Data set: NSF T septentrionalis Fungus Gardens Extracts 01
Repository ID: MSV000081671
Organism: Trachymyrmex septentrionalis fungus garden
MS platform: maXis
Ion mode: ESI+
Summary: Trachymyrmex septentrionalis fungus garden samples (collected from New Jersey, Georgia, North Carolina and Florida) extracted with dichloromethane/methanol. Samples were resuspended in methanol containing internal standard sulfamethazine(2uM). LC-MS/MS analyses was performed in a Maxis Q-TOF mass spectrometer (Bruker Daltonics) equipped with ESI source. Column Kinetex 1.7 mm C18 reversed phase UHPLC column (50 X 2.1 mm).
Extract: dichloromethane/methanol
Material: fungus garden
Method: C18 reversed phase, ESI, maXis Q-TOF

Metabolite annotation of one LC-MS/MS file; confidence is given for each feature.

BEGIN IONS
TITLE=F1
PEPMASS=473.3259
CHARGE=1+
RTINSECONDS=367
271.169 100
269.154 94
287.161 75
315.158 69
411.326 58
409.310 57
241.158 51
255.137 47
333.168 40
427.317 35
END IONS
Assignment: Fragment formulas: 411.326 C28H43O2+, 409.310 C28H41O2+, 315.158 C19H23O4+, 271.169 C18H23O2+, 269.154 C18H21O2+, 241.158 C17H21O+. The ion is C29H45O5+. (p = 0.97)

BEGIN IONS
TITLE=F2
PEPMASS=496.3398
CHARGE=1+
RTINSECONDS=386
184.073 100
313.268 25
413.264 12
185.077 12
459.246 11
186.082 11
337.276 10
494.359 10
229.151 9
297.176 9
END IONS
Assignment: The ion is C24H51NO7P+. Likely class: Glycerophospholipids. (p = 0.99)

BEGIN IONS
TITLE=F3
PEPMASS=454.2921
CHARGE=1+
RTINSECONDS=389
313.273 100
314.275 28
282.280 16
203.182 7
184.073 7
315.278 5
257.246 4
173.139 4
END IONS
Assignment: Peaks explained: 313.273 C19H37O3+, 282.280 C18H36NO+, 184.073 C5H15NO4P+. The ion is C21H45NO7P+. Likely class: Glycerophospholipids. (p = 0.99)

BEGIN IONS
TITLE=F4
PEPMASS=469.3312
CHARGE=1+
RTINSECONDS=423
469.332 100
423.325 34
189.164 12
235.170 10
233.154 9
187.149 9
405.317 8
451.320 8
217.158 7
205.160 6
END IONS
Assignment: Fragment formulas: 423.325 C29H43O2+, 235.170 C15H23O2+, 233.154 C15H21O2+, 189.164 C14H21+. The ion is C30H45O4+. (p = 1.00).
Possible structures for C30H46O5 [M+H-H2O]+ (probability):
6% Quillaic acid, CC1(C)CCC2(C(=O)O)C(O)CC3(C)C(=CCC4C5(C)CCC(O)C(C)(C=O)C5CCC43C)C2C1
5% 21-Hydroxygypsogenin, CC1(C)CC2C3=CCC4C5(C)CCC(O)C(C)(C=O)C5CCC4(C)C3(C)CCC2(C(=O)O)CC1O
3% C=C(C)C1CCC2(C(=O)O)CC(O)C3(C)C(CC(O)C4C5(C)CCC(=O)C(C)(C)C5CCC43C)C12
86% none of these

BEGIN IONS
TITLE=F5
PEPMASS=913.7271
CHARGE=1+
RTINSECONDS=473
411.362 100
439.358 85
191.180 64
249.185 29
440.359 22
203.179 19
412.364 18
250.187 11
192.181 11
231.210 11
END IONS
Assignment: Fragment formulas: 439.358 C30H47O2+, 411.362 C29H47O+. The ion is C60H97O6+. (p = 0.96)

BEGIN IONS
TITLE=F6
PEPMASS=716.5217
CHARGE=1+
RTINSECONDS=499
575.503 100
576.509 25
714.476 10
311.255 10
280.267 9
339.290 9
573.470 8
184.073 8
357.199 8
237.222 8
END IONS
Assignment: Fragment formulas: 575.503 C37H67O4+, 339.290 C21H39O3+. The ion is C39H75NO8P+. (p = 1.00)

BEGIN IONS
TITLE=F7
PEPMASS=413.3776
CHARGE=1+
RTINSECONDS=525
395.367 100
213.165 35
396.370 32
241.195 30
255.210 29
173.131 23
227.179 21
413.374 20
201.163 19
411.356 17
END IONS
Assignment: Main product ions: 395.367 C29H47+, 213.165 C16H21+. The ion is C29H49O+. Likely class: Steroids and steroid derivatives. (p = 0.99)

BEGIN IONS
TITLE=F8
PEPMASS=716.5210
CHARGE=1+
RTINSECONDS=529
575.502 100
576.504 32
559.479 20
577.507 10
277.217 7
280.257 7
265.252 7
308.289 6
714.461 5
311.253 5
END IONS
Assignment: Main product ions: 575.502 C37H67O4+, 265.252 C18H33O+. Fragments are those of a phosphatidylethanolamine. Mass fits PE 34:2, C39H74NO8P, as [M+H]+. Only the total of carbons and double bonds is known.

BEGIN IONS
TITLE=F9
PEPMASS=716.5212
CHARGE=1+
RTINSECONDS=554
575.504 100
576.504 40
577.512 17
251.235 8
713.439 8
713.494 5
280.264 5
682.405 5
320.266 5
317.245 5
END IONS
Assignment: Peaks explained: 575.504 C37H67O4+, 280.264 C18H34NO+. Level 3: PE 34:2 | C39H74NO8P | [M+H]+.

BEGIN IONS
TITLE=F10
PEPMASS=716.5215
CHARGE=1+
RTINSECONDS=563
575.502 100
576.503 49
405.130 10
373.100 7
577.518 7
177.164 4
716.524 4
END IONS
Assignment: Fragment formulas: 577.518 C37H69O4+, 575.502 C37H67O4+, 177.164 C13H21+. [M+H]+ of PE 34:2, C39H74NO8P (rule-based lipid annotation). Only the total of carbons and double bonds is known.

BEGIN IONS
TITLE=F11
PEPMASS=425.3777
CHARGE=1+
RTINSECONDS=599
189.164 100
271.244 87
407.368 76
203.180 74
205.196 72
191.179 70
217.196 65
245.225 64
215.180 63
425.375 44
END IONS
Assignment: Fragments: 407.368 C30H47+, 203.180 C15H23+, 189.164 C14H21+. The ion is C30H49O+. (p = 1.00)

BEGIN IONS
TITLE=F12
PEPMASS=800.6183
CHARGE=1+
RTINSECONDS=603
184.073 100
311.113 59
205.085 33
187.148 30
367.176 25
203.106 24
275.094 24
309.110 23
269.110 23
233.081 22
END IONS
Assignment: Assigned ions: 309.110 C12H22O7P+, 233.081 C13H13O4+, 203.106 C13H15O2+, 187.148 C14H19+, 184.073 C5H15NO4P+. Formula only (level 4): ion C45H87NO8P+; adduct uncertain.

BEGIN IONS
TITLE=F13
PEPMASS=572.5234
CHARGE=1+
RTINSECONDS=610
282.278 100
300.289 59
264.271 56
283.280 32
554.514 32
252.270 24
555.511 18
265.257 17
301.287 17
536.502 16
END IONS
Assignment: Fragments: 554.514 C34H68NO4+, 536.502 C34H66NO3+, 300.289 C18H38NO2+, 282.278 C18H36NO+. Ion C34H70NO5+, likely [M+H]+ of C34H69NO5; structure open. (p = 0.96)

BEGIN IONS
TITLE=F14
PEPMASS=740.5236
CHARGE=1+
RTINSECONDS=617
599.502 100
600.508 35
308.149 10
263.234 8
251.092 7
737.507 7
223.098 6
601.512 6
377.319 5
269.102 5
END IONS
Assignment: Assigned ions: 599.502 C39H67O4+, 308.149 C16H22NO5+, 251.092 C13H15O5+. Fragments are those of a phosphatidylethanolamine. Mass fits PE 36:4, C41H74NO8P, as [M+H]+.
